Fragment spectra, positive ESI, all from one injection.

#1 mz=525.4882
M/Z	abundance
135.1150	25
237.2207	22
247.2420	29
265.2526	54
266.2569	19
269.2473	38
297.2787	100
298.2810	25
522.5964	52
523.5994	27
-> Composition C33H65O4+; not identified further. RT = 13.4 min

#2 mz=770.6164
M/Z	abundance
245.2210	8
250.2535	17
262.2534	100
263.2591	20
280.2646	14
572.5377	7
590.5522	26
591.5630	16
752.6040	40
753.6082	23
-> Fragment formulas: 752.6040 C44H82NO8+, 262.2534 C18H32N+. Ion C44H84NO9+, likely [M+H]+ of C44H83NO9; structure open. Class: Sphingolipids. RT = 13.1 min

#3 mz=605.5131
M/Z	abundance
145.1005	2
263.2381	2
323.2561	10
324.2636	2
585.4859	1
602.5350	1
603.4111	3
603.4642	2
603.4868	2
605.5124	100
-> Ion C36H70NaO5+, likely [M+Na]+ of C36H70O5; structure open. Another ion of the same compound would help confirm this. RT = 13.1 min

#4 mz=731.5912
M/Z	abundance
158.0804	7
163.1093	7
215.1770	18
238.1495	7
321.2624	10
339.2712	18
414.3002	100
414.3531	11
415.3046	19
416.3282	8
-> Fragments: 414.3002 C26H40NO3+, 321.2624 C17H37O5+, 158.0804 C7H12NO3+. Ion C44H79N2O6+, likely [M+NH4]+ of C44H75NO6; structure open. Class: Steroids and steroid derivatives. RT = 13.0 min.
Candidates for C44H75NO6 [M+NH4]+, with the chance of each: 5% CCCCCCCCC=CCCCCCCCC(=O)OC1CCC2(C)C(CCC3C2CC(O)C2(C)C(C(C)CCC(=O)NCC(=O)O)CCC32)C1 (in silico); 5% CCCCCCCCC=CCCCCCCCC(=O)OC1CCC2(C)C(C1)CC(O)C1C2CCC2(C)C(C(C)CCC(=O)NCC(=O)O)CCC12 (in silico); 90% something else

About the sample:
Source: Homo sapiens
Instrument: maXis
Study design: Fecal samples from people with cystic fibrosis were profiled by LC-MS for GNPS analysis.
This injection: material: feces; clinical group: cystic fibrosis
Project: CF Fecal study
